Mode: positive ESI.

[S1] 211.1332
99.0428 0.129 / 105.0333 0.593 [C7H5O+ loss of C5H14O2] / 105.1253 0.077 / 118.9990 0.074 / 133.0999 0.117 / 135.0429 0.077 / 135.1035 0.092 / 135.1178 0.082 / 136.0770 0.074 / 137.0616 0.077 / 149.0598 1.000 [C9H9O2+ loss of C3H10O] / 188.0734 0.084 / 193.1212 0.243 [C12H17O2+ loss of H2O] / 195.1372 0.089 / 196.0986 0.107 / 202.1206 0.077 / 203.0763 0.082 / 211.1317 0.305 [precursor]
-> The ion is C12H19O3+. Observed at 2.5 min.

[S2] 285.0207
92.0488 0.108 [C6H6N+ loss of C4H4ClN3O2S] / 108.0435 0.147 [C6H6NO+ loss of C4H4ClN3OS] / 156.0111 1.000 [C6H6NO2S+ loss of C4H4ClN3] / 157.0138 0.079 / 285.0204 0.574 [precursor]
-> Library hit: Sulfachloropyridazine; C10H9ClN4O2S; [M+H]+; Nc1ccc(S(=O)(=O)Nc2ccc(Cl)nn2)cc1. Alternative with the same formula: Sulfaclozine (Nc1ccc(S(=O)(=O)Nc2cncc(Cl)n2)cc1). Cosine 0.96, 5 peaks. Observed at 2.6 min.

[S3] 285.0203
92.0495 0.107 [C6H6N+ loss of C4H4ClN3O2S] / 108.0443 0.178 [C6H6NO+ loss of C4H4ClN3OS] / 156.0108 1.000 [C6H6NO2S+ loss of C4H4ClN3] / 157.0143 0.084 / 285.0212 0.596 [precursor]
-> C10H9ClN4O2S, seen as [M+H]+; assigned to Sulfachloropyridazine, Nc1ccc(S(=O)(=O)Nc2ccc(Cl)nn2)cc1. Likely class: Benzene and substituted derivatives. Observed at 2.6 min.
Chance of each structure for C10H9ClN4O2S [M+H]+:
- 0.91 Sulfachloropyridazine, Nc1ccc(S(=O)(=O)Nc2ccc(Cl)nn2)cc1
- 0.04 Sulfaclozine, Nc1ccc(S(=O)(=O)Nc2cncc(Cl)n2)cc1
- 0.05 other

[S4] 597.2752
139.0737 0.096 / 147.1172 0.146 [C11H15+] / 157.0859 0.218 [C8H13O3+] / 175.1129 0.132 / 189.1289 0.112 / 193.1255 0.203 / 211.1328 0.146 [C12H19O3+] / 217.1249 0.278 / 218.1264 0.098 / 235.1311 0.485 [C14H19O3+] / 253.1438 0.873 [C14H21O4+] / 271.1527 0.372 [C14H23O5+] / 281.1344 0.141 / 283.1505 0.161 / 289.1631 1.000 [C14H25O6+] / 290.1705 0.156 / 337.1022 0.230 / 365.1382 0.110
-> Ion C26H45O15+, likely [M+H]+ of C26H44O15; structure open. Observed at 2.7 min.

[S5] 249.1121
115.0540 0.030 [C9H7+ loss of C5H10O4] / 129.0687 0.059 [C10H9+ loss of C4H8O4] / 131.0843 0.044 [C10H11+ loss of C4H6O4] / 141.0687 0.030 [C11H9+ loss of C3H8O4] / 144.0562 0.031 [C10H8O+•] / 157.0636 0.037 [C11H9O+ loss of C3H8O3] / 159.0783 0.065 / 161.0937 0.029 / 170.0723 0.030 [C12H10O+•] / 171.0812 0.027 / 187.0747 0.084 [C12H11O2+ loss of C2H6O2] / 189.0896 0.028 [C12H13O2+ loss of C2H4O2] / 203.0708 0.034 [C12H11O3+ loss of C2H6O] / 204.0738 0.027 / 215.0236 0.032 / 221.1168 0.048 [C13H17O3+ loss of CO] / 231.1063 0.040 / 249.1122 1.000 [precursor]
-> The ion is C14H17O4+. Observed at 2.7 min.

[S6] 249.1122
128.0612 0.095 [C10H8+•] / 129.0692 0.080 [C10H9+ loss of C4H8O4] / 131.0843 0.040 [C10H11+ loss of C4H6O4] / 146.0692 0.057 / 157.0658 0.084 / 159.0805 0.202 [C11H11O+ loss of C3H6O3] / 171.0794 0.070 [C12H11O+ loss of C2H6O3] / 172.0481 0.053 / 173.0591 0.043 [C11H9O2+ loss of C3H8O2] / 185.0588 0.058 [C12H9O2+ loss of C2H8O2] / 187.0745 0.090 [C12H11O2+ loss of C2H6O2] / 188.0749 0.039 / 191.0667 0.038 / 199.0774 0.038 / 203.0702 0.065 [C12H11O3+ loss of C2H6O] / 204.0785 0.083 [C12H12O3+•] / 234.0879 0.041 [C13H14O4+•] / 249.1109 1.000 [precursor]
-> The ion is C14H17O4+. Observed at 2.7 min.
Chance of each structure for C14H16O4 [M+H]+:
- 0.06 C=C(C)C=CC1=C(C)C(=O)C(OC)=C(OC)C1=O
- 0.05 COC(=O)C1(C)CCc2cc(OC)ccc2C1=O
- 0.03 COC(=O)C1(C)CCc2ccc(OC)cc2C1=O
- 0.86 other

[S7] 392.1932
160.0592 0.078 [C6H10NO4+] / 172.0610 0.095 / 260.1500 1.000 [C13H18N5O+ loss of C5H8O4] / 261.1536 0.115 / 392.1938 0.425 [precursor]
-> Ion C18H26N5O5+, likely [M+H]+ of C18H25N5O5; structure open. Likely class: Purine nucleosides. Observed at 2.8 min.
Chance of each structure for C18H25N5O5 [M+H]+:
- 0.19 CCCCCC(O)c1cnc2c3ncn(C4OC(CO)C(O)C4O)c3ncn12 (in silico)
- 0.12 CCCCCC(O)C#Cc1nc(N)c2ncn(C3OC(CO)C(O)C3O)c2n1
- 0.69 other

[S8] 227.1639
97.0627 0.165 / 99.0798 0.107 [C6H11O+ loss of C7H12O2] / 109.1010 0.378 [C8H13+ loss of C5H10O3] / 123.0799 0.264 [C8H11O+ loss of C5H12O2] / 127.0776 0.145 / 127.1121 0.710 [C8H15O+ loss of C5H8O2] / 128.1143 0.080 / 149.0565 0.078 / 149.1313 0.152 [C11H17+ loss of C2H6O3] / 151.1121 0.512 [C10H15O+ loss of C3H8O2] / 153.0894 0.097 / 167.1425 0.146 [C11H19O+ loss of C2H4O2] / 169.1207 0.232 / 173.1318 0.100 [C13H17+ loss of 3 H2O] / 191.1434 0.210 [C13H19O+ loss of 2 H2O] / 209.1539 1.000 [C13H21O2+ loss of H2O] / 210.1557 0.116 / 227.1646 0.745 [precursor]
-> Ion C13H23O3+, likely [M+H]+ of C13H22O3; structure open. Observed at 2.8 min.
Chance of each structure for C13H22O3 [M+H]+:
- 0.19 6,6-dimethyl-2,5,10-undecanetrione, CC(=O)CCCC(C)(C)C(=O)CCC(C)=O
- 0.81 other

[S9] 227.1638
97.0657 0.089 / 99.0450 0.099 / 99.0803 0.181 [C6H11O+ loss of C7H12O2] / 105.0328 0.075 [C7H5O+ loss of C6H18O2] / 109.1006 0.452 [C8H13+ loss of C5H10O3] / 123.0793 0.181 [C8H11O+ loss of C5H12O2] / 127.0760 0.082 [C7H11O2+ loss of C6H12O] / 127.1120 0.631 [C8H15O+ loss of C5H8O2] / 133.1020 0.110 / 139.1095 0.068 / 149.1312 0.252 [C11H17+ loss of C2H6O3] / 151.1131 0.332 / 167.1435 0.069 [C11H19O+ loss of C2H4O2] / 169.1227 0.231 [C10H17O2+ loss of C3H6O] / 191.1436 0.145 [C13H19O+ loss of 2 H2O] / 209.1539 1.000 [C13H21O2+ loss of H2O] / 210.1570 0.138 / 227.1652 0.510 [precursor]
-> The ion is C13H23O3+. Observed at 2.8 min.

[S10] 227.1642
85.0653 0.084 [C5H9O+ loss of C8H14O2] / 95.0854 0.064 [C7H11+ loss of C6H12O3] / 99.0790 0.055 / 109.1014 0.555 [C8H13+ loss of C5H10O3] / 123.0807 0.346 [C8H11O+ loss of C5H12O2] / 127.1121 1.000 [C8H15O+ loss of C5H8O2] / 128.1154 0.096 / 133.1023 0.103 / 147.1135 0.054 / 149.1324 0.153 [C11H17+ loss of C2H6O3] / 151.1127 0.376 / 167.1426 0.136 [C11H19O+ loss of C2H4O2] / 169.1213 0.113 [C10H17O2+ loss of C3H6O] / 173.1305 0.108 / 191.1421 0.182 [C13H19O+ loss of 2 H2O] / 209.1527 0.987 [C13H21O2+ loss of H2O] / 210.1575 0.113 / 227.1638 0.443 [precursor]
-> The ion is C13H23O3+. Observed at 2.8 min.

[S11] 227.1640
93.0695 0.072 [C7H9+ loss of C6H14O3] / 99.0448 0.153 [C5H7O2+ loss of C8H16O] / 109.1011 0.364 [C8H13+ loss of C5H10O3] / 121.1008 0.094 [C9H13+ loss of C4H10O3] / 123.0802 0.276 [C8H11O+ loss of C5H12O2] / 125.0950 0.177 [C8H13O+ loss of C5H10O2] / 127.0747 0.072 [C7H11O2+ loss of C6H12O] / 127.1115 0.626 [C8H15O+ loss of C5H8O2] / 133.1002 0.105 [C10H13+ loss of C3H10O3] / 149.1323 0.149 [C11H17+ loss of C2H6O3] / 151.1109 0.364 [C10H15O+ loss of C3H8O2] / 167.1421 0.070 [C11H19O+ loss of C2H4O2] / 169.1237 0.101 / 173.1314 0.083 [C13H17+ loss of 3 H2O] / 191.1438 0.187 [C13H19O+ loss of 2 H2O] / 209.1533 1.000 [C13H21O2+ loss of H2O] / 210.1578 0.114 / 227.1653 0.443 [precursor]
-> Ion C13H23O3+, likely [M+H]+ of C13H22O3; structure open. Observed at 2.8 min.
Chance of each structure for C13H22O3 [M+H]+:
- 0.19 6,6-dimethyl-2,5,10-undecanetrione, CC(=O)CCCC(C)(C)C(=O)CCC(C)=O
- 0.81 other

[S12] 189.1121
79.0543 0.025 / 81.0686 0.021 / 83.0856 0.113 [C6H11+ loss of C3H6O4] / 84.0913 0.019 / 93.0691 0.028 / 97.1005 0.095 [C7H13+ loss of C2H4O4] / 101.0981 0.034 / 107.0854 0.049 [C8H11+ loss of CH6O4] / 125.0952 0.424 [C8H13O+ loss of CH2O2 + H2O] / 128.1404 0.020 / 135.0830 0.026 / 136.0815 0.019 / 143.1060 0.049 [C8H15O2+ loss of CH2O2] / 160.0851 0.019 / 171.1012 0.224 [C9H15O3+ loss of H2O] / 174.0729 0.020 / 186.0610 0.033 / 189.1118 1.000 [precursor]
-> [M+H]+ of C9H16O4. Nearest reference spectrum Azelaic acid, O=C(O)CCCCCCCC(=O)O; the fit is partial, so an isomer is as likely. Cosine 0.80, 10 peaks. Observed at 3.0 min.

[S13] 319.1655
134.0596 0.167 [C8H8NO+ loss of C9H15NO3] / 148.0754 0.815 [C9H10NO+ loss of C8H13NO3] / 149.0759 0.116 / 166.0856 1.000 [C9H12NO2+ loss of C8H11NO2] / 167.0942 0.075 / 176.0765 0.069 / 194.0807 0.693 [C10H12NO3+ loss of C7H11NO] / 195.0870 0.087 / 259.1442 0.076 [C15H19N2O2+ loss of C2H4O2] / 271.1392 0.052 / 273.1587 0.260 [C16H21N2O2+ loss of CH2O2] / 274.1628 0.078 / 291.1697 0.232 [C16H23N2O3+ loss of CO] / 292.1754 0.059 / 301.1544 0.506 [C17H21N2O3+ loss of H2O] / 302.1568 0.101 / 317.1894 0.058 / 319.1658 0.517 [precursor]
-> Ion C17H23N2O4+, likely [M+H]+ of C17H22N2O4; structure open. Observed at 3.2 min.

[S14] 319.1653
125.0977 0.051 / 132.0804 0.054 [C9H10N+ loss of C8H13NO4] / 134.0570 0.062 / 148.0764 0.699 [C9H10NO+ loss of C8H13NO3] / 149.0816 0.090 / 166.0869 1.000 [C9H12NO2+ loss of C8H11NO2] / 176.0709 0.222 [C10H10NO2+ loss of C7H13NO2] / 194.0826 0.789 / 195.0834 0.096 / 231.1533 0.080 / 258.1115 0.065 [C15H16NO3+ loss of C2H7NO] / 259.1457 0.050 / 273.1587 0.396 [C16H21N2O2+ loss of CH2O2] / 291.1712 0.259 [C16H23N2O3+ loss of CO] / 301.1553 0.560 [C17H21N2O3+ loss of H2O] / 302.1591 0.209 / 304.1186 0.093 / 319.1658 0.459 [precursor]
-> Ion C17H23N2O4+, likely [M+H]+ of C17H22N2O4; structure open. Observed at 3.2 min.

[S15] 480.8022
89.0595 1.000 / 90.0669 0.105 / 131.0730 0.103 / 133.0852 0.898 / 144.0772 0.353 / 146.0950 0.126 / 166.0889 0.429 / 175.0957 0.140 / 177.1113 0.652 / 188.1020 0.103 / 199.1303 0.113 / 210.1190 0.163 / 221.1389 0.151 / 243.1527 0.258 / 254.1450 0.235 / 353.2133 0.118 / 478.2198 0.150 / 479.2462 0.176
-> Not annotated. Observed at 3.3 min.

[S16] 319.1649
134.0599 0.141 [C8H8NO+ loss of C9H15NO3] / 135.0667 0.049 / 148.0763 0.694 [C9H10NO+ loss of C8H13NO3] / 166.0867 1.000 [C9H12NO2+ loss of C8H11NO2] / 167.0902 0.076 / 176.0721 0.083 / 194.0818 0.580 [C10H12NO3+ loss of C7H11NO] / 195.0847 0.130 / 229.1338 0.049 [C14H17N2O+ loss of C3H6O3] / 273.1594 0.254 [C16H21N2O2+ loss of CH2O2] / 274.1651 0.053 / 291.1716 0.170 / 299.1385 0.060 / 301.1544 0.681 [C17H21N2O3+ loss of H2O] / 302.1556 0.128 / 317.1454 0.045 / 319.1647 0.516 [precursor]
-> Ion C17H23N2O4+, likely [M+H]+ of C17H22N2O4; structure open. Observed at 3.3 min.

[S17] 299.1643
84.0892 0.066 / 95.0832 0.115 / 107.0496 1.000 [C7H7O+ loss of C12H16O2] / 132.0331 0.084 / 133.0655 0.105 / 143.0826 0.093 / 147.0792 0.192 [C10H11O+ loss of C9H12O2] / 161.0973 0.065 / 163.1128 0.129 / 181.1141 0.080 / 187.1133 0.229 / 219.0879 0.072 / 221.0810 0.073 / 227.1196 0.094 / 275.1663 0.065 / 281.1607 0.091 / 297.1749 0.068 / 297.2142 0.065
-> The ion is C19H23O3+. Observed at 3.3 min.

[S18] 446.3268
161.1359 0.047 / 233.0808 0.055 [C13H13O4+] / 428.3159 1.000 [C27H42NO3+ loss of H2O] / 429.3222 0.279 / 430.3333 0.384 / 431.3351 0.079 / 444.2337 0.041 / 446.3254 0.336 [precursor]
-> The ion is C27H44NO4+. Likely class: Steroids and steroid derivatives. Observed at 3.6 min.

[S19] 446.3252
128.0684 0.077 / 179.1125 0.064 / 199.1316 0.050 [C11H19O3+] / 205.0380 0.049 / 221.1613 0.065 / 227.1281 0.063 [C12H19O4+] / 233.0795 0.074 [C13H13O4+] / 234.0821 0.097 / 351.1947 0.072 / 391.2318 0.056 / 398.1866 0.056 / 411.1964 0.059 / 411.2312 0.049 / 428.3145 1.000 [C27H42NO3+ loss of H2O] / 429.3220 0.415 [C27H43NO3+•] / 430.3316 0.123 / 431.3279 0.050 / 446.3304 0.067 [precursor]
-> The ion is C27H44NO4+. Likely class: Steroids and steroid derivatives. Observed at 3.7 min.

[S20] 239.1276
105.0335 0.402 [C7H5O+ loss of C6H14O3] / 163.0756 1.000 [C10H11O2+ loss of C3H8O2] / 164.0790 0.115
-> Ion C13H19O4+, likely [M+H]+ of C13H18O4; structure open. Likely class: Benzene and substituted derivatives. Observed at 3.8 min.
Chance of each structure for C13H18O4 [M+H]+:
- 0.30 1-(2-hydroxypropoxy)propan-2-yl benzoate, CC(O)COCC(C)OC(=O)c1ccccc1
- 0.12 3-(3-hydroxypropoxy)propyl benzoate, O=C(OCCCOCCCO)c1ccccc1
- 0.06 2-(2-hydroxypropoxy)propyl benzoate, CC(O)COC(C)COC(=O)c1ccccc1
- 0.06 1-(1-hydroxypropan-2-yloxy)propan-2-yl benzoate, CC(CO)OCC(C)OC(=O)c1ccccc1
- 0.03 2-(1-hydroxypropan-2-yloxy)propyl benzoate, CC(CO)OC(C)COC(=O)c1ccccc1
- 0.43 other

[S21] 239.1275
105.0330 0.376 [C7H5O+ loss of C6H14O3] / 163.0750 1.000 [C10H11O2+ loss of C3H8O2] / 164.0785 0.112
-> Ion C13H19O4+, likely [M+H]+ of C13H18O4; structure open. Observed at 3.9 min.
Chance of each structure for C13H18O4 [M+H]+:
- 0.19 1-(2-hydroxypropoxy)propan-2-yl benzoate, CC(O)COCC(C)OC(=O)c1ccccc1
- 0.09 1-(1-hydroxypropan-2-yloxy)propan-2-yl benzoate, CC(CO)OCC(C)OC(=O)c1ccccc1
- 0.08 2-(2-hydroxypropoxy)propyl benzoate, CC(O)COC(C)COC(=O)c1ccccc1
- 0.06 3-(3-hydroxypropoxy)propyl benzoate, O=C(OCCCOCCCO)c1ccccc1
- 0.04 2-(1-hydroxypropan-2-yloxy)propyl benzoate, CC(CO)OC(C)COC(=O)c1ccccc1
- 0.54 other

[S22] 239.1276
105.0331 0.389 [C7H5O+ loss of C6H14O3] / 163.0751 1.000 [C10H11O2+ loss of C3H8O2] / 164.0781 0.113
-> Ion C13H19O4+, likely [M+H]+ of C13H18O4; structure open. Likely class: Benzene and substituted derivatives. Observed at 3.9 min.
Chance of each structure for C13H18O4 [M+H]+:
- 0.30 1-(2-hydroxypropoxy)propan-2-yl benzoate, CC(O)COCC(C)OC(=O)c1ccccc1
- 0.12 3-(3-hydroxypropoxy)propyl benzoate, O=C(OCCCOCCCO)c1ccccc1
- 0.06 2-(2-hydroxypropoxy)propyl benzoate, CC(O)COC(C)COC(=O)c1ccccc1
- 0.06 1-(1-hydroxypropan-2-yloxy)propan-2-yl benzoate, CC(CO)OCC(C)OC(=O)c1ccccc1
- 0.03 2-(1-hydroxypropan-2-yloxy)propyl benzoate, CC(CO)OC(C)COC(=O)c1ccccc1
- 0.43 other

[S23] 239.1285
105.0332 0.336 [C7H5O+ loss of C6H14O3] / 163.0750 1.000 [C10H11O2+ loss of C3H8O2] / 164.0779 0.110
-> Ion C13H19O4+, likely [M+H]+ of C13H18O4; structure open. Likely class: Benzene and substituted derivatives. Observed at 3.9 min.
Chance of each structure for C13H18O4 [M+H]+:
- 0.30 1-(2-hydroxypropoxy)propan-2-yl benzoate, CC(O)COCC(C)OC(=O)c1ccccc1
- 0.12 3-(3-hydroxypropoxy)propyl benzoate, O=C(OCCCOCCCO)c1ccccc1
- 0.06 2-(2-hydroxypropoxy)propyl benzoate, CC(O)COC(C)COC(=O)c1ccccc1
- 0.06 1-(1-hydroxypropan-2-yloxy)propan-2-yl benzoate, CC(CO)OCC(C)OC(=O)c1ccccc1
- 0.03 2-(1-hydroxypropan-2-yloxy)propyl benzoate, CC(CO)OC(C)COC(=O)c1ccccc1
- 0.43 other

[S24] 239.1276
105.0331 0.264 [C7H5O+ loss of C6H14O3] / 117.0907 0.143 [C6H13O2+ loss of C7H6O2] / 163.0751 1.000 [C10H11O2+ loss of C3H8O2] / 164.0783 0.107
-> Ion C13H19O4+, likely [M+H]+ of C13H18O4; structure open. Likely class: Benzene and substituted derivatives. Observed at 4.0 min.
Chance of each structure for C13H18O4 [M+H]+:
- 0.30 1-(2-hydroxypropoxy)propan-2-yl benzoate, CC(O)COCC(C)OC(=O)c1ccccc1
- 0.12 3-(3-hydroxypropoxy)propyl benzoate, O=C(OCCCOCCCO)c1ccccc1
- 0.06 2-(2-hydroxypropoxy)propyl benzoate, CC(O)COC(C)COC(=O)c1ccccc1
- 0.06 1-(1-hydroxypropan-2-yloxy)propan-2-yl benzoate, CC(CO)OCC(C)OC(=O)c1ccccc1
- 0.03 2-(1-hydroxypropan-2-yloxy)propyl benzoate, CC(CO)OC(C)COC(=O)c1ccccc1
- 0.43 other

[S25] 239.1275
105.0331 0.285 [C7H5O+ loss of C6H14O3] / 117.0906 0.129 [C6H13O2+ loss of C7H6O2] / 163.0750 1.000 [C10H11O2+ loss of C3H8O2] / 164.0783 0.099
-> Ion C13H19O4+, likely [M+H]+ of C13H18O4; structure open. Likely class: Benzene and substituted derivatives. Observed at 4.0 min.
Chance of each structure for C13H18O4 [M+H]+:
- 0.30 1-(2-hydroxypropoxy)propan-2-yl benzoate, CC(O)COCC(C)OC(=O)c1ccccc1
- 0.12 3-(3-hydroxypropoxy)propyl benzoate, O=C(OCCCOCCCO)c1ccccc1
- 0.06 2-(2-hydroxypropoxy)propyl benzoate, CC(O)COC(C)COC(=O)c1ccccc1
- 0.06 1-(1-hydroxypropan-2-yloxy)propan-2-yl benzoate, CC(CO)OCC(C)OC(=O)c1ccccc1
- 0.03 2-(1-hydroxypropan-2-yloxy)propyl benzoate, CC(CO)OC(C)COC(=O)c1ccccc1
- 0.43 other

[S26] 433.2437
97.1002 0.072 [C7H13+] / 125.0950 0.191 [C8H13O+] / 171.1028 0.154 / 189.1129 0.157 [C9H17O4+] / 227.1272 0.518 [C12H19O4+] / 228.1331 0.073 / 245.1382 1.000 [C12H21O5+ loss of C9H16O4] / 246.1419 0.129 / 397.2234 0.162 [C21H33O7+ loss of 2 H2O] / 415.2335 0.367 [C21H35O8+ loss of H2O] / 416.2359 0.069
-> Tentative composition C21H37O9+. Observed at 4.1 min.

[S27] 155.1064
95.0493 0.048 [C6H7O+ loss of C3H8O] / 95.0855 0.096 [C7H11+ loss of C2H4O2] / 109.1007 1.000 [C8H13+ loss of CH2O2] / 110.1032 0.046 / 137.0957 0.224 [C9H13O+ loss of H2O] / 155.1064 0.327 [precursor]
-> The ion is C9H15O2+. Observed at 4.2 min.

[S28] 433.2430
83.0849 0.043 [C6H11+] / 97.1014 0.092 [C7H13+] / 107.0859 0.042 [C8H11+] / 125.0952 0.175 [C8H13O+] / 171.1019 0.102 [C9H15O3+] / 189.1122 0.197 [C9H17O4+] / 227.1276 0.917 [C12H19O4+] / 228.1300 0.169 / 245.1398 0.582 / 246.1420 0.060 / 397.2218 0.239 [C21H33O7+ loss of 2 H2O] / 398.2263 0.075 / 415.2316 1.000 [C21H35O8+ loss of H2O] / 416.2348 0.165
-> Tentative composition C21H37O9+. Observed at 4.2 min.

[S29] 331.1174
105.0330 0.057 [C7H5O+] / 121.0282 0.298 [C7H5O2+] / 149.0587 1.000 [C9H9O2+ loss of C9H10O4] / 150.0614 0.081 / 165.0536 0.440 [C9H9O3+ loss of C9H10O3] / 166.0551 0.069
-> Ion C18H19O6+, likely [M+H]+ of C18H18O6; structure open. Observed at 4.5 min.
Chance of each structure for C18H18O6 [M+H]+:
- 0.15 O=C(OCCOCCOC(=O)c1ccc(O)cc1)c1ccccc1 (in silico)
- 0.03 O=C(OCCOCCOC(=O)c1ccccc1O)c1ccccc1 (in silico)
- 0.82 other

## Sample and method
Source: Homo sapiens
Mass spectrometer: maXis
Material: feces
Dataset: Danone fermentation study
